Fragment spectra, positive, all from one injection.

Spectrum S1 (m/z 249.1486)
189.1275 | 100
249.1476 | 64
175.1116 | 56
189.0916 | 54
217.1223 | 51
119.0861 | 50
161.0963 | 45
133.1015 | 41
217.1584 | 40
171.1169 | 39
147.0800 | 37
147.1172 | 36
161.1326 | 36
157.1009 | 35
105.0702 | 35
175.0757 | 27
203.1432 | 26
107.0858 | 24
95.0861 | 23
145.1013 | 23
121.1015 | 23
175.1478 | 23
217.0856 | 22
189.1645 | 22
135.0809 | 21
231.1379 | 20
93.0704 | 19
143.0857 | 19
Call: Composition C15H21O3+; not identified further. Estimated probability 1.00. Elutes at 9.0 min.
Fragment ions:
- 249.1476 C15H21O3+ precursor
- 231.1379 C15H19O2+ (loss of H2O)
- 217.1223 C14H17O2+ (loss of CH4O)
- 203.1432 C14H19O+ (loss of CH2O2)
- 189.1275 C13H17O+ (loss of C2H4O2)
- 189.0916 C12H13O2+ (loss of C3H8O)
- 175.1478 C13H19+ (loss of C2H2O3)
- 175.1116 C12H15O+ (loss of C3H6O2)
- 175.0757 C11H11O2+ (loss of C4H10O)
- 171.1169 C13H15+ (loss of C2H6O3)
- 161.1326 C12H17+ (loss of C3H4O3)
- 161.0963 C11H13O+ (loss of C4H8O2)
- 157.1009 C12H13+ (loss of C3H8O3)
- 147.1172 C11H15+
- 147.0800 C10H11O+
- 145.1013 C11H13+
- 143.0857 C11H11+
- 135.0809 C9H11O+
- 133.1015 C10H13+
- 121.1015 C9H13+
- 119.0861 C9H11+
- 107.0858 C8H11+
- 105.0702 C8H9+
- 95.0861 C7H11+
- 93.0704 C7H9+

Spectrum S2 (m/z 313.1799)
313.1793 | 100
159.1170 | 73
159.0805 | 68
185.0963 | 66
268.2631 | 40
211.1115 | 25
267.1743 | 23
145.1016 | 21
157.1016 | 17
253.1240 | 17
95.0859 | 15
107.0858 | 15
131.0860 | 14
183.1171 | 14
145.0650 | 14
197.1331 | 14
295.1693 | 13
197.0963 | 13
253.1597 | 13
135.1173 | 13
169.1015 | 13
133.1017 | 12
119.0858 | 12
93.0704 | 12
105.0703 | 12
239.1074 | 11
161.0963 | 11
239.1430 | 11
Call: Composition C20H25O3+; not identified further. Estimated probability 1.00. Elutes at 9.1 min.
Fragment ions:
- 313.1793 C20H25O3+ precursor
- 295.1693 C20H23O2+ (loss of H2O)
- 267.1743 C19H23O+ (loss of CH2O2)
- 253.1597 C18H21O+ (loss of C2H4O2)
- 239.1430 C17H19O+ (loss of C3H6O2)
- 239.1074 C16H15O2+ (loss of C4H10O)
- 211.1115 C15H15O+
- 197.1331 C15H17+
- 197.0963 C14H13O+
- 185.0963 C13H13O+
- 183.1171 C14H15+
- 169.1015 C13H13+
- 161.0963 C11H13O+
- 159.1170 C12H15+
- 159.0805 C11H11O+
- 157.1016 C12H13+
- 145.1016 C11H13+
- 145.0650 C10H9O+
- 135.1173 C10H15+
- 133.1017 C10H13+
- 131.0860 C10H11+
- 119.0858 C9H11+
- 107.0858 C8H11+
- 105.0703 C8H9+
- 95.0859 C7H11+
- 93.0704 C7H9+

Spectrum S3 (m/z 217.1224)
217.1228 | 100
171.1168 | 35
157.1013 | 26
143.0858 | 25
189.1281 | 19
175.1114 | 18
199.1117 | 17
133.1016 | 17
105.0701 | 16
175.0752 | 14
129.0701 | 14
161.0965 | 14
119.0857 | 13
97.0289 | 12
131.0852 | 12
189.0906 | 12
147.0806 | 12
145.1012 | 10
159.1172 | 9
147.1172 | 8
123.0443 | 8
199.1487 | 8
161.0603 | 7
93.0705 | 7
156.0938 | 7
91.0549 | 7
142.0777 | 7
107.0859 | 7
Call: Composition C14H17O2+; not identified further. Estimated probability 1.00. Elutes at 9.1 min.
Fragment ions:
- 217.1228 C14H17O2+ precursor
- 199.1117 C14H15O+ (loss of H2O)
- 189.1281 C13H17O+ (loss of CO)
- 189.0906 C12H13O2+ (loss of C2H4)
- 175.1114 C12H15O+ (loss of C2H2O)
- 175.0752 C11H11O2+ (loss of C3H6)
- 171.1168 C13H15+ (loss of CH2O2)
- 161.0965 C11H13O+ (loss of C3H4O)
- 161.0603 C10H9O2+ (loss of C4H8)
- 159.1172 C12H15+ (loss of C2H2O2)
- 157.1013 C12H13+ (loss of C2H4O2)
- 156.0938 C12H12+•
- 147.1172 C11H15+ (loss of C3H2O2)
- 147.0806 C10H11O+ (loss of C4H6O)
- 145.1012 C11H13+ (loss of C3H4O2)
- 143.0858 C11H11+ (loss of C3H6O2)
- 142.0777 C11H10+•
- 133.1016 C10H13+ (loss of C4H4O2)
- 131.0852 C10H11+ (loss of C4H6O2)
- 129.0701 C10H9+ (loss of C4H8O2)
- 123.0443 C7H7O2+ (loss of C7H10)
- 119.0857 C9H11+ (loss of C5H6O2)
- 107.0859 C8H11+
- 105.0701 C8H9+
- 97.0289 C5H5O2+
- 93.0705 C7H9+
- 91.0549 C7H7+

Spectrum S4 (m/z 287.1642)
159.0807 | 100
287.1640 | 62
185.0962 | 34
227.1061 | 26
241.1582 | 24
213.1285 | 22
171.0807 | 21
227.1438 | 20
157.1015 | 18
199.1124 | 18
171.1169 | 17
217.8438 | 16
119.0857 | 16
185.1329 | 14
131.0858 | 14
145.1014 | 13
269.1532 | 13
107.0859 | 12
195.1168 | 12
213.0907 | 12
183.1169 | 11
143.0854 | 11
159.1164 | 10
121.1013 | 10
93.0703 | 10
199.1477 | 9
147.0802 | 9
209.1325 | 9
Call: Composition C18H23O3+; not identified further. Class: Prenol lipids. Estimated probability 1.00. Elutes at 9.1 min.
Fragment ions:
- 287.1640 C18H23O3+ precursor
- 227.1438 C16H19O+ (loss of C2H4O2)
- 213.1285 C15H17O+ (loss of C3H6O2)
- 213.0907 C14H13O2+ (loss of C4H10O)
- 209.1325 C16H17+ (loss of C2H6O3)
- 199.1477 C15H19+ (loss of C3H4O3)
- 199.1124 C14H15O+ (loss of C4H8O2)
- 195.1168 C15H15+ (loss of C3H8O3)
- 185.1329 C14H17+
- 185.0962 C13H13O+
- 183.1169 C14H15+
- 171.1169 C13H15+
- 171.0807 C12H11O+
- 159.1164 C12H15+
- 159.0807 C11H11O+
- 157.1015 C12H13+
- 147.0802 C10H11O+
- 145.1014 C11H13+
- 143.0854 C11H11+
- 131.0858 C10H11+
- 121.1013 C9H13+
- 119.0857 C9H11+
- 107.0859 C8H11+
- 93.0703 C7H9+

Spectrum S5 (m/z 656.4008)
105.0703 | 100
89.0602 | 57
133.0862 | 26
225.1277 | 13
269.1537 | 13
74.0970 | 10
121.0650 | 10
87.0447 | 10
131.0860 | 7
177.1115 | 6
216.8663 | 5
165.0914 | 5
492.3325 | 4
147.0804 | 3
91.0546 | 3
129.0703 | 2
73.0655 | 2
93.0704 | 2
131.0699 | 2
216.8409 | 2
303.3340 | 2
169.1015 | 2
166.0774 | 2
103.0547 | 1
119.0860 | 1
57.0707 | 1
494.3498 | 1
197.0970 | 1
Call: C34H58NO11+; most likely C34H54O11 as [M+NH4]+. No structure assigned. Estimated probability 0.94. Elutes at 9.2 min.
Fragment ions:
- 492.3325 C28H46NO6+
- 269.1537 C18H21O2+
- 225.1277 C16H17O+
- 165.0914 C10H13O2+
- 133.0862 C6H13O3+
- 131.0860 C10H11+
- 121.0650 C8H9O+
- 105.0703 C8H9+
- 89.0602 C4H9O2+
- 87.0447 C4H7O2+
Ranked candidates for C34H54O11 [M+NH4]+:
- 8% CC(c1ccccc1)c1ccc(OCCOCCOCCOCCOCCOCCOCCOCCOCCOCCO)cc1 (in silico)
- 3% CC(c1ccccc1)c1ccccc1OCCOCCOCCOCCOCCOCCOCCOCCOCCOCCO (in silico)
- 89% none of these

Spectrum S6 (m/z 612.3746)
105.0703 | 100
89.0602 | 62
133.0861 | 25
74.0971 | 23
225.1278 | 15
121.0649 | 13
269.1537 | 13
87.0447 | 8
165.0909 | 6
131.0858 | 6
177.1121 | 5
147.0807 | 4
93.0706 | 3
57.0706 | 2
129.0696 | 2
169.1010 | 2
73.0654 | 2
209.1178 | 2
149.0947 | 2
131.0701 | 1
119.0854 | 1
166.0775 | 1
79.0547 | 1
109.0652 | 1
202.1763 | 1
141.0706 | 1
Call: Composition C32H54NO10+; not identified further. Estimated probability 0.90. Elutes at 9.2 min.
Fragment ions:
- 269.1537 C18H21O2+
- 225.1278 C16H17O+
- 177.1121 C8H17O4+
- 165.0909 C10H13O2+
- 133.0861 C6H13O3+
- 131.0858 C10H11+
- 121.0649 C8H9O+
- 105.0703 C8H9+
- 89.0602 C4H9O2+
- 87.0447 C4H7O2+

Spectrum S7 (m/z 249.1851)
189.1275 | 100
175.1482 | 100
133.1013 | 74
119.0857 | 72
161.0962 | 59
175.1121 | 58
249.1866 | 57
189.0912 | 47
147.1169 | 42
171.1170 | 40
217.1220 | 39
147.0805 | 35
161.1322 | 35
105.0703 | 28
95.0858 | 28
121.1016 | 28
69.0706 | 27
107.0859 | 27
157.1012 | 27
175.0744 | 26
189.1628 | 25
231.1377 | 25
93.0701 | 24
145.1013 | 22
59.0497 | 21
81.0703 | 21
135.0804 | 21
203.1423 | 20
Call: Composition C16H25O2+; not identified further. Estimated probability 1.00. Elutes at 9.2 min.
Fragment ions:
- 249.1866 C16H25O2+ precursor
- 189.1275 C13H17O+ (loss of C3H8O)
- 175.1482 C13H19+ (loss of C3H6O2)
- 175.1121 C12H15O+ (loss of C4H10O)
- 171.1170 C13H15+ (loss of C3H10O2)
- 161.1322 C12H17+ (loss of C4H8O2)
- 161.0962 C11H13O+ (loss of C5H12O)
- 147.1169 C11H15+
- 147.0805 C10H11O+
- 145.1013 C11H13+
- 135.0804 C9H11O+
- 133.1013 C10H13+
- 121.1016 C9H13+
- 119.0857 C9H11+
- 107.0859 C8H11+
- 105.0703 C8H9+
- 95.0858 C7H11+
- 93.0701 C7H9+
- 81.0703 C6H9+
- 69.0706 C5H9+
- 59.0497 C3H7O+

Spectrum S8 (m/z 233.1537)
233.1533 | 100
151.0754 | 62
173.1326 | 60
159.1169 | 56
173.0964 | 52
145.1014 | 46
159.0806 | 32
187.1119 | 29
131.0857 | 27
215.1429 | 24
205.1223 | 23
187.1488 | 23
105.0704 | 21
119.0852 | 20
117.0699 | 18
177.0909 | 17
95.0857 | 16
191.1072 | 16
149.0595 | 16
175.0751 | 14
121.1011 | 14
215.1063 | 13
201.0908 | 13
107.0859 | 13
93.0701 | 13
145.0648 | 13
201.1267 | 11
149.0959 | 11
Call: Composition C15H21O2+; not identified further. Estimated probability 1.00. Elutes at 9.2 min.
Fragment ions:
- 233.1533 C15H21O2+ precursor
- 215.1429 C15H19O+ (loss of H2O)
- 205.1223 C13H17O2+ (loss of C2H4)
- 191.1072 C12H15O2+ (loss of C3H6)
- 187.1488 C14H19+ (loss of CH2O2)
- 187.1119 C13H15O+ (loss of C2H6O)
- 177.0909 C11H13O2+ (loss of C4H8)
- 175.0751 C11H11O2+ (loss of C4H10)
- 173.1326 C13H17+ (loss of C2H4O2)
- 173.0964 C12H13O+ (loss of C3H8O)
- 159.1169 C12H15+ (loss of C3H6O2)
- 159.0806 C11H11O+ (loss of C4H10O)
- 151.0754 C9H11O2+ (loss of C6H10)
- 149.0959 C10H13O+ (loss of C5H8O)
- 149.0595 C9H9O2+ (loss of C6H12)
- 145.1014 C11H13+ (loss of C4H8O2)
- 145.0648 C10H9O+ (loss of C5H12O)
- 131.0857 C10H11+
- 121.1011 C9H13+
- 119.0852 C9H11+
- 117.0699 C9H9+
- 107.0859 C8H11+
- 105.0704 C8H9+
- 95.0857 C7H11+
- 93.0701 C7H9+

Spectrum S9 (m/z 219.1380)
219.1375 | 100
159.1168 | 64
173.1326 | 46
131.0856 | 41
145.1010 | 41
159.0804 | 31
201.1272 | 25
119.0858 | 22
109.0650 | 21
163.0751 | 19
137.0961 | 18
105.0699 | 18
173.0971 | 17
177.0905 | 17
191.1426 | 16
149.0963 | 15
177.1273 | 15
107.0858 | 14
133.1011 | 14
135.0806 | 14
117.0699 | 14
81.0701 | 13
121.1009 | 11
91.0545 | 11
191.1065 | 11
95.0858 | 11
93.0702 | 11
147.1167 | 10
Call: Composition C14H19O2+; not identified further. Estimated probability 1.00. Elutes at 9.2 min.
Fragment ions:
- 219.1375 C14H19O2+ precursor
- 201.1272 C14H17O+ (loss of H2O)
- 191.1426 C13H19O+ (loss of CO)
- 191.1065 C12H15O2+ (loss of C2H4)
- 177.1273 C12H17O+ (loss of C2H2O)
- 177.0905 C11H13O2+ (loss of C3H6)
- 173.1326 C13H17+ (loss of CH2O2)
- 173.0971 C12H13O+ (loss of C2H6O)
- 163.0751 C10H11O2+ (loss of C4H8)
- 159.1168 C12H15+ (loss of C2H4O2)
- 159.0804 C11H11O+ (loss of C3H8O)
- 149.0963 C10H13O+ (loss of C4H6O)
- 147.1167 C11H15+ (loss of C3H4O2)
- 145.1010 C11H13+ (loss of C3H6O2)
- 137.0961 C9H13O+ (loss of C5H6O)
- 135.0806 C9H11O+ (loss of C5H8O)
- 133.1011 C10H13+ (loss of C4H6O2)
- 131.0856 C10H11+ (loss of C4H8O2)
- 121.1009 C9H13+ (loss of C5H6O2)
- 119.0858 C9H11+
- 117.0699 C9H9+
- 109.0650 C7H9O+
- 107.0858 C8H11+
- 105.0699 C8H9+
- 95.0858 C7H11+
- 93.0702 C7H9+
- 91.0545 C7H7+
- 81.0701 C6H9+

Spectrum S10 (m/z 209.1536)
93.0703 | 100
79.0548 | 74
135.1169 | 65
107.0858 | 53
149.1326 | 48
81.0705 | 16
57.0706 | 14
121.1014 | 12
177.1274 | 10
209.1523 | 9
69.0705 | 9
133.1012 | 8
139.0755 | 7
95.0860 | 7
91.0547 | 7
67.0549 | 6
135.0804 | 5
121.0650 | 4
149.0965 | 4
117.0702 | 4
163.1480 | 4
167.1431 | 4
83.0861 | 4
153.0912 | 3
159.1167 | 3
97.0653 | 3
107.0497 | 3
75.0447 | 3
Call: Composition C13H21O2+; not identified further. Estimated probability 1.00. Elutes at 9.2 min.
Fragment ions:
- 209.1523 C13H21O2+ precursor
- 177.1274 C12H17O+ (loss of CH4O)
- 149.1326 C11H17+ (loss of C2H4O2)
- 149.0965 C10H13O+ (loss of C3H8O)
- 139.0755 C8H11O2+ (loss of C5H10)
- 135.1169 C10H15+ (loss of C3H6O2)
- 135.0804 C9H11O+ (loss of C4H10O)
- 133.1012 C10H13+ (loss of C3H8O2)
- 121.1014 C9H13+ (loss of C4H8O2)
- 121.0650 C8H9O+ (loss of C5H12O)
- 107.0858 C8H11+
- 95.0860 C7H11+
- 93.0703 C7H9+
- 91.0547 C7H7+
- 81.0705 C6H9+
- 79.0548 C6H7+
- 69.0705 C5H9+
- 67.0549 C5H7+
- 57.0706 C4H9+

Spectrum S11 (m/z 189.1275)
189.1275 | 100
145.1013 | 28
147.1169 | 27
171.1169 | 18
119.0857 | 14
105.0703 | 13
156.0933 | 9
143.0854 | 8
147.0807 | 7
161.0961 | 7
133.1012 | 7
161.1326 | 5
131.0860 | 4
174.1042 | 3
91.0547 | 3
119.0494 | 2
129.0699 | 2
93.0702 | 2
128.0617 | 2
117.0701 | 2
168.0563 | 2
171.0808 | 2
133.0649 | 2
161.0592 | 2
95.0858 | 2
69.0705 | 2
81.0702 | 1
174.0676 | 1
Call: Composition C13H17O+; not identified further. Estimated probability 1.00. Elutes at 9.3 min.
Fragment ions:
- 189.1275 C13H17O+ precursor
- 174.1042 C12H14O+•
- 171.1169 C13H15+ (loss of H2O)
- 161.1326 C12H17+ (loss of CO)
- 161.0961 C11H13O+ (loss of C2H4)
- 156.0933 C12H12+•
- 147.1169 C11H15+ (loss of C2H2O)
- 147.0807 C10H11O+ (loss of C3H6)
- 145.1013 C11H13+ (loss of C2H4O)
- 143.0854 C11H11+ (loss of C2H6O)
- 133.1012 C10H13+ (loss of C3H4O)
- 133.0649 C9H9O+ (loss of C4H8)
- 131.0860 C10H11+ (loss of C3H6O)
- 129.0699 C10H9+ (loss of C3H8O)
- 119.0857 C9H11+ (loss of C4H6O)
- 119.0494 C8H7O+ (loss of C5H10)
- 117.0701 C9H9+ (loss of C4H8O)
- 105.0703 C8H9+ (loss of C5H8O)
- 95.0858 C7H11+ (loss of C6H6O)
- 93.0702 C7H9+ (loss of C6H8O)
- 91.0547 C7H7+ (loss of C6H10O)
- 81.0702 C6H9+
- 69.0705 C5H9+

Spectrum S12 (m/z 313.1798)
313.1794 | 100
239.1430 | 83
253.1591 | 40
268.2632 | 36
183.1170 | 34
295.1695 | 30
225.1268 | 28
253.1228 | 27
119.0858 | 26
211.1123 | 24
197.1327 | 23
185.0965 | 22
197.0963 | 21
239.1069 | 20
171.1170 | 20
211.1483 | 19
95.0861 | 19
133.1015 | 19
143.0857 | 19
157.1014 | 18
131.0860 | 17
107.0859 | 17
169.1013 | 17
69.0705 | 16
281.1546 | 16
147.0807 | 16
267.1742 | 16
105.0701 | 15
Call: Composition C20H25O3+; not identified further. Estimated probability 0.99. Elutes at 9.3 min.
Fragment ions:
- 313.1794 C20H25O3+ precursor
- 295.1695 C20H23O2+ (loss of H2O)
- 281.1546 C19H21O2+ (loss of CH4O)
- 267.1742 C19H23O+ (loss of CH2O2)
- 253.1591 C18H21O+ (loss of C2H4O2)
- 253.1228 C17H17O2+ (loss of C3H8O)
- 239.1430 C17H19O+ (loss of C3H6O2)
- 239.1069 C16H15O2+ (loss of C4H10O)
- 211.1483 C16H19+
- 211.1123 C15H15O+
- 197.1327 C15H17+
- 197.0963 C14H13O+
- 185.0965 C13H13O+
- 183.1170 C14H15+
- 171.1170 C13H15+
- 169.1013 C13H13+
- 157.1014 C12H13+
- 147.0807 C10H11O+
- 143.0857 C11H11+
- 133.1015 C10H13+
- 131.0860 C10H11+
- 119.0858 C9H11+
- 107.0859 C8H11+
- 105.0701 C8H9+
- 95.0861 C7H11+
- 69.0705 C5H9+

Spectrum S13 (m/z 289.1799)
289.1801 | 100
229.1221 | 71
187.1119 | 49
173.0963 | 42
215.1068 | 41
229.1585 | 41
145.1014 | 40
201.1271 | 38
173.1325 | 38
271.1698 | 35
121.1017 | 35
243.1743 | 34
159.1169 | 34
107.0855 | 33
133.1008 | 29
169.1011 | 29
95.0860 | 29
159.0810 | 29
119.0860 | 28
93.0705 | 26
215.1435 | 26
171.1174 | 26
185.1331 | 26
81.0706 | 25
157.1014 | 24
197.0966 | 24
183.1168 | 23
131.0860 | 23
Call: Composition C18H25O3+; not identified further. Estimated probability 0.99. Elutes at 9.3 min.
Fragment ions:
- 289.1801 C18H25O3+ precursor
- 271.1698 C18H23O2+ (loss of H2O)
- 243.1743 C17H23O+ (loss of CH2O2)
- 229.1585 C16H21O+ (loss of C2H4O2)
- 229.1221 C15H17O2+ (loss of C3H8O)
- 215.1435 C15H19O+ (loss of C3H6O2)
- 215.1068 C14H15O2+ (loss of C4H10O)
- 201.1271 C14H17O+ (loss of C4H8O2)
- 187.1119 C13H15O+
- 185.1331 C14H17+
- 183.1168 C14H15+
- 173.1325 C13H17+
- 173.0963 C12H13O+
- 171.1174 C13H15+
- 169.1011 C13H13+
- 159.1169 C12H15+
- 159.0810 C11H11O+
- 157.1014 C12H13+
- 145.1014 C11H13+
- 133.1008 C10H13+
- 131.0860 C10H11+
- 121.1017 C9H13+
- 119.0860 C9H11+
- 107.0855 C8H11+
- 95.0860 C7H11+
- 93.0705 C7H9+
- 81.0706 C6H9+

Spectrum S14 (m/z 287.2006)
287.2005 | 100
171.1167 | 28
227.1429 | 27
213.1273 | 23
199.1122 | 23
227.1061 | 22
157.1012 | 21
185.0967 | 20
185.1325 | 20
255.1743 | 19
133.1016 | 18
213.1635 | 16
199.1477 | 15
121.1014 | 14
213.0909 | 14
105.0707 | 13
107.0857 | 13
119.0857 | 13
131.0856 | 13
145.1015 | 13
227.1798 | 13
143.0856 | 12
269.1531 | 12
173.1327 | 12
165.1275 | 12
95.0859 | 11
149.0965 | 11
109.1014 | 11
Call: Composition C19H27O2+; not identified further. Estimated probability 1.00. Elutes at 9.3 min.
Fragment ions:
- 287.2005 C19H27O2+ precursor
- 255.1743 C18H23O+ (loss of CH4O)
- 227.1798 C17H23+ (loss of C2H4O2)
- 227.1429 C16H19O+ (loss of C3H8O)
- 213.1635 C16H21+ (loss of C3H6O2)
- 213.1273 C15H17O+ (loss of C4H10O)
- 199.1477 C15H19+ (loss of C4H8O2)
- 199.1122 C14H15O+ (loss of C5H12O)
- 185.1325 C14H17+
- 185.0967 C13H13O+
- 173.1327 C13H17+
- 171.1167 C13H15+
- 165.1275 C11H17O+
- 157.1012 C12H13+
- 149.0965 C10H13O+
- 145.1015 C11H13+
- 143.0856 C11H11+
- 133.1016 C10H13+
- 131.0856 C10H11+
- 121.1014 C9H13+
- 119.0857 C9H11+
- 109.1014 C8H13+
- 107.0857 C8H11+
- 105.0707 C8H9+
- 95.0859 C7H11+

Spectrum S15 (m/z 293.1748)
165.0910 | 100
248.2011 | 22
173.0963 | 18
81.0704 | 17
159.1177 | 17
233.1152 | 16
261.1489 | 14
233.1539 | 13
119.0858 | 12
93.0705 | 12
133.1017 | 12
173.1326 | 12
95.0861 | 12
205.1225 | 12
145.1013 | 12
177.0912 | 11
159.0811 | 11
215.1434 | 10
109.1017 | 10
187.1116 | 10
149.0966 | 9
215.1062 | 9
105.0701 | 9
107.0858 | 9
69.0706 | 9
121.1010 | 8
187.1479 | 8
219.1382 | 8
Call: Composition C17H25O4+; not identified further. Estimated probability 1.00. Elutes at 9.3 min.
Fragment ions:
- 261.1489 C16H21O3+ (loss of CH4O)
- 233.1539 C15H21O2+ (loss of C2H4O2)
- 219.1382 C14H19O2+ (loss of C3H6O2)
- 215.1434 C15H19O+ (loss of C2H6O3)
- 205.1225 C13H17O2+ (loss of C4H8O2)
- 187.1479 C14H19+
- 187.1116 C13H15O+
- 177.0912 C11H13O2+
- 173.1326 C13H17+
- 173.0963 C12H13O+
- 165.0910 C10H13O2+
- 159.1177 C12H15+
- 159.0811 C11H11O+
- 149.0966 C10H13O+
- 145.1013 C11H13+
- 133.1017 C10H13+
- 121.1010 C9H13+
- 119.0858 C9H11+
- 109.1017 C8H13+
- 107.0858 C8H11+
- 105.0701 C8H9+
- 95.0861 C7H11+
- 93.0705 C7H9+
- 81.0704 C6H9+
- 69.0706 C5H9+

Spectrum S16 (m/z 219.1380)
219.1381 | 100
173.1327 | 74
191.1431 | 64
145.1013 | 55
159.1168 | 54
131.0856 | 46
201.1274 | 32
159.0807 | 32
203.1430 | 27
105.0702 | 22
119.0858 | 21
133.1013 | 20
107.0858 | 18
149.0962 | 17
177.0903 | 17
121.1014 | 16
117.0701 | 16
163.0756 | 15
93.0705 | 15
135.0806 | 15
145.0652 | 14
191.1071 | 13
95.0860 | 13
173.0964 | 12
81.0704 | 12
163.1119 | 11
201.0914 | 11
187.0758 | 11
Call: Composition C14H19O2+; not identified further. Estimated probability 1.00. Elutes at 9.3 min.
Fragment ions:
- 219.1381 C14H19O2+ precursor
- 201.1274 C14H17O+ (loss of H2O)
- 191.1431 C13H19O+ (loss of CO)
- 191.1071 C12H15O2+ (loss of C2H4)
- 173.1327 C13H17+ (loss of CH2O2)
- 173.0964 C12H13O+ (loss of C2H6O)
- 163.1119 C11H15O+ (loss of C3H4O)
- 163.0756 C10H11O2+ (loss of C4H8)
- 159.1168 C12H15+ (loss of C2H4O2)
- 159.0807 C11H11O+ (loss of C3H8O)
- 149.0962 C10H13O+ (loss of C4H6O)
- 145.1013 C11H13+ (loss of C3H6O2)
- 145.0652 C10H9O+ (loss of C4H10O)
- 135.0806 C9H11O+ (loss of C5H8O)
- 133.1013 C10H13+ (loss of C4H6O2)
- 131.0856 C10H11+ (loss of C4H8O2)
- 121.1014 C9H13+ (loss of C5H6O2)
- 119.0858 C9H11+
- 117.0701 C9H9+
- 107.0858 C8H11+
- 105.0702 C8H9+
- 95.0860 C7H11+
- 93.0705 C7H9+
- 81.0704 C6H9+

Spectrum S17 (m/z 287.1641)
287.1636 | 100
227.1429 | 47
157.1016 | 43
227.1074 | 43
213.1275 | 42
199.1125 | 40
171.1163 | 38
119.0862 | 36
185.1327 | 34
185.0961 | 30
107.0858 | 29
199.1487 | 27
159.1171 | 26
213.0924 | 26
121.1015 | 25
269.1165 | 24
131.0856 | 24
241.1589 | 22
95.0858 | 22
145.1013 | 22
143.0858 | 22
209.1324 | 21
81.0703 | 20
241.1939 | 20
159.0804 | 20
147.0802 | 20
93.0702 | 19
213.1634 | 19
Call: Composition C18H23O3+; not identified further. Estimated probability 1.00. Elutes at 9.3 min.
Fragment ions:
- 287.1636 C18H23O3+ precursor
- 241.1589 C17H21O+ (loss of CH2O2)
- 227.1429 C16H19O+ (loss of C2H4O2)
- 227.1074 C15H15O2+ (loss of C3H8O)
- 213.1634 C16H21+ (loss of C2H2O3)
- 213.1275 C15H17O+ (loss of C3H6O2)
- 213.0924 C14H13O2+ (loss of C4H10O)
- 209.1324 C16H17+ (loss of C2H6O3)
- 199.1487 C15H19+ (loss of C3H4O3)
- 199.1125 C14H15O+ (loss of C4H8O2)
- 185.1327 C14H17+
- 185.0961 C13H13O+
- 171.1163 C13H15+
- 159.1171 C12H15+
- 159.0804 C11H11O+
- 157.1016 C12H13+
- 147.0802 C10H11O+
- 145.1013 C11H13+
- 143.0858 C11H11+
- 131.0856 C10H11+
- 121.1015 C9H13+
- 119.0862 C9H11+
- 107.0858 C8H11+
- 95.0858 C7H11+
- 93.0702 C7H9+
- 81.0703 C6H9+

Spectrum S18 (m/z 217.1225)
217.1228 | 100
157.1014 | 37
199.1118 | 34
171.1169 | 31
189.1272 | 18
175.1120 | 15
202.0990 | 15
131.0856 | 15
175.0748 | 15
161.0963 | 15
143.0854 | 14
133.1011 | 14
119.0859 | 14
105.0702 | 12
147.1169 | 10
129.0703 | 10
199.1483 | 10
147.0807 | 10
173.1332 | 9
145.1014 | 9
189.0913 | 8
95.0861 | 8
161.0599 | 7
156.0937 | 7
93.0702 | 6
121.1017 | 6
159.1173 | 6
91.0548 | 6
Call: Composition C14H17O2+; not identified further. Estimated probability 0.99. Elutes at 9.4 min.
Fragment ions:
- 217.1228 C14H17O2+ precursor
- 202.0990 C13H14O2+•
- 199.1118 C14H15O+ (loss of H2O)
- 189.1272 C13H17O+ (loss of CO)
- 189.0913 C12H13O2+ (loss of C2H4)
- 175.1120 C12H15O+ (loss of C2H2O)
- 175.0748 C11H11O2+ (loss of C3H6)
- 173.1332 C13H17+ (loss of CO2)
- 171.1169 C13H15+ (loss of CH2O2)
- 161.0963 C11H13O+ (loss of C3H4O)
- 161.0599 C10H9O2+ (loss of C4H8)
- 159.1173 C12H15+ (loss of C2H2O2)
- 157.1014 C12H13+ (loss of C2H4O2)
- 156.0937 C12H12+•
- 147.1169 C11H15+ (loss of C3H2O2)
- 147.0807 C10H11O+ (loss of C4H6O)
- 145.1014 C11H13+ (loss of C3H4O2)
- 143.0854 C11H11+ (loss of C3H6O2)
- 133.1011 C10H13+ (loss of C4H4O2)
- 131.0856 C10H11+ (loss of C4H6O2)
- 129.0703 C10H9+ (loss of C4H8O2)
- 121.1017 C9H13+ (loss of C5H4O2)
- 119.0859 C9H11+ (loss of C5H6O2)
- 105.0702 C8H9+
- 95.0861 C7H11+
- 93.0702 C7H9+
- 91.0548 C7H7+

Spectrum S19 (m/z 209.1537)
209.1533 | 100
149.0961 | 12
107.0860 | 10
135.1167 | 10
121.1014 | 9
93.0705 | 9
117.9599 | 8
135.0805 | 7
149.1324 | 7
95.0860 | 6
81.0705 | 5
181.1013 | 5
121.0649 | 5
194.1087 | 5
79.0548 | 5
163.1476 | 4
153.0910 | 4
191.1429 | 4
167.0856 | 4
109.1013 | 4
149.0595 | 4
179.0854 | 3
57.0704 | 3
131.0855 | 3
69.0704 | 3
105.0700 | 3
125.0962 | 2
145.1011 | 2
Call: Composition C13H21O2+; not identified further. Estimated probability 1.00. Elutes at 9.4 min.
Fragment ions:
- 209.1533 C13H21O2+ precursor
- 191.1429 C13H19O+ (loss of H2O)
- 163.1476 C12H19+ (loss of CH2O2)
- 153.0910 C9H13O2+ (loss of C4H8)
- 149.1324 C11H17+ (loss of C2H4O2)
- 149.0961 C10H13O+ (loss of C3H8O)
- 145.1011 C11H13+ (loss of C2H8O2)
- 135.1167 C10H15+ (loss of C3H6O2)
- 135.0805 C9H11O+ (loss of C4H10O)
- 131.0855 C10H11+ (loss of C3H10O2)
- 125.0962 C8H13O+ (loss of C5H8O)
- 121.1014 C9H13+ (loss of C4H8O2)
- 121.0649 C8H9O+ (loss of C5H12O)
- 109.1013 C8H13+
- 107.0860 C8H11+
- 105.0700 C8H9+
- 95.0860 C7H11+
- 93.0705 C7H9+
- 81.0705 C6H9+
- 79.0548 C6H7+
- 69.0704 C5H9+
- 57.0704 C4H9+

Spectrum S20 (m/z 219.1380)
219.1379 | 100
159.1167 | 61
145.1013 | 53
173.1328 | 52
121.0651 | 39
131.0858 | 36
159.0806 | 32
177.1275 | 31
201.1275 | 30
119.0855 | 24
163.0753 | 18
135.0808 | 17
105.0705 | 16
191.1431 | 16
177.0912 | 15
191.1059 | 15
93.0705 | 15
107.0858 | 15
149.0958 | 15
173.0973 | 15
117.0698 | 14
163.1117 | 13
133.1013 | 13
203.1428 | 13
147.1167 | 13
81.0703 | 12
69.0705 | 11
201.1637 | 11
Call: Composition C14H19O2+; not identified further. Estimated probability 1.00. Elutes at 9.5 min.
Fragment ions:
- 219.1379 C14H19O2+ precursor
- 201.1275 C14H17O+ (loss of H2O)
- 191.1431 C13H19O+ (loss of CO)
- 177.1275 C12H17O+ (loss of C2H2O)
- 177.0912 C11H13O2+ (loss of C3H6)
- 173.1328 C13H17+ (loss of CH2O2)
- 173.0973 C12H13O+ (loss of C2H6O)
- 163.1117 C11H15O+ (loss of C3H4O)
- 163.0753 C10H11O2+ (loss of C4H8)
- 159.1167 C12H15+ (loss of C2H4O2)
- 159.0806 C11H11O+ (loss of C3H8O)
- 149.0958 C10H13O+ (loss of C4H6O)
- 147.1167 C11H15+ (loss of C3H4O2)
- 145.1013 C11H13+ (loss of C3H6O2)
- 135.0808 C9H11O+ (loss of C5H8O)
- 133.1013 C10H13+ (loss of C4H6O2)
- 131.0858 C10H11+ (loss of C4H8O2)
- 121.0651 C8H9O+ (loss of C6H10O)
- 119.0855 C9H11+
- 117.0698 C9H9+
- 107.0858 C8H11+
- 105.0705 C8H9+
- 93.0705 C7H9+
- 81.0703 C6H9+
- 69.0705 C5H9+

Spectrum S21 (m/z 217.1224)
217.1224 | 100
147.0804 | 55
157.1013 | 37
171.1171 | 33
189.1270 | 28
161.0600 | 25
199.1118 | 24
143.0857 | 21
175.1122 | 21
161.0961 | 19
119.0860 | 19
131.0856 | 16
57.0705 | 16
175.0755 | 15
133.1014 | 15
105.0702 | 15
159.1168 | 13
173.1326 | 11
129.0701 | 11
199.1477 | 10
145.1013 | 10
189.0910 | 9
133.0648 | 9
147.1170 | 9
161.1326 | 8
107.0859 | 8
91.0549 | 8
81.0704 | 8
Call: Composition C14H17O2+; not identified further. Estimated probability 0.99. Elutes at 9.5 min.
Fragment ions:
- 217.1224 C14H17O2+ precursor
- 199.1118 C14H15O+ (loss of H2O)
- 189.1270 C13H17O+ (loss of CO)
- 189.0910 C12H13O2+ (loss of C2H4)
- 175.1122 C12H15O+ (loss of C2H2O)
- 175.0755 C11H11O2+ (loss of C3H6)
- 173.1326 C13H17+ (loss of CO2)
- 171.1171 C13H15+ (loss of CH2O2)
- 161.1326 C12H17+ (loss of C2O2)
- 161.0961 C11H13O+ (loss of C3H4O)
- 161.0600 C10H9O2+ (loss of C4H8)
- 159.1168 C12H15+ (loss of C2H2O2)
- 157.1013 C12H13+ (loss of C2H4O2)
- 147.1170 C11H15+ (loss of C3H2O2)
- 147.0804 C10H11O+ (loss of C4H6O)
- 145.1013 C11H13+ (loss of C3H4O2)
- 143.0857 C11H11+ (loss of C3H6O2)
- 133.1014 C10H13+ (loss of C4H4O2)
- 133.0648 C9H9O+ (loss of C5H8O)
- 131.0856 C10H11+ (loss of C4H6O2)
- 129.0701 C10H9+ (loss of C4H8O2)
- 119.0860 C9H11+ (loss of C5H6O2)
- 107.0859 C8H11+
- 105.0702 C8H9+
- 91.0549 C7H7+
- 81.0704 C6H9+
- 57.0705 C4H9+

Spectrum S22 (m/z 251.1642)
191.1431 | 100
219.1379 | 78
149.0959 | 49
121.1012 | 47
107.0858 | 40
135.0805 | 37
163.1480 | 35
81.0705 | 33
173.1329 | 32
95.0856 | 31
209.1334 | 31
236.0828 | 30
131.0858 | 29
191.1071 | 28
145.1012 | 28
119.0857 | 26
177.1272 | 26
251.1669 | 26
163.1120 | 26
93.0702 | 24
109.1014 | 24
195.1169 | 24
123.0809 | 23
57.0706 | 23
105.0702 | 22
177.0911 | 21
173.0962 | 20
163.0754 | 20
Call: C15H23O3+; most likely C15H22O3 as [M+H]+. No structure assigned. Estimated probability 0.83. Elutes at 9.5 min.
Fragment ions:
- 251.1669 C15H23O3+ precursor
- 219.1379 C14H19O2+ (loss of CH4O)
- 191.1431 C13H19O+ (loss of C2H4O2)
- 191.1071 C12H15O2+ (loss of C3H8O)
- 177.1272 C12H17O+ (loss of C3H6O2)
- 177.0911 C11H13O2+ (loss of C4H10O)
- 173.1329 C13H17+ (loss of C2H6O3)
- 173.0962 C12H13O+ (loss of C3H10O2)
- 163.1480 C12H19+ (loss of C3H4O3)
- 163.1120 C11H15O+ (loss of C4H8O2)
- 163.0754 C10H11O2+ (loss of C5H12O)
- 149.0959 C10H13O+
- 145.1012 C11H13+
- 135.0805 C9H11O+
- 131.0858 C10H11+
- 123.0809 C8H11O+
- 121.1012 C9H13+
- 119.0857 C9H11+
- 109.1014 C8H13+
- 107.0858 C8H11+
- 105.0702 C8H9+
- 95.0856 C7H11+
- 93.0702 C7H9+
- 81.0705 C6H9+
- 57.0706 C4H9+

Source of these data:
Source given for the study: environmental samples
MS platform: Q Exactive HF
Preparation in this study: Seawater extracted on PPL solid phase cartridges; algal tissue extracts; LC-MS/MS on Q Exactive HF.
Water position: Benthos
Extract: PPL solid phase extraction
Material: seawater dissolved organic matter
Setting: kelp forest site 1
Dataset: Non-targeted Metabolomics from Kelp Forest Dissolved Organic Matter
Keywords: Dissolved Organic Matter, DOM, Metabolomics, Kelp, Algae
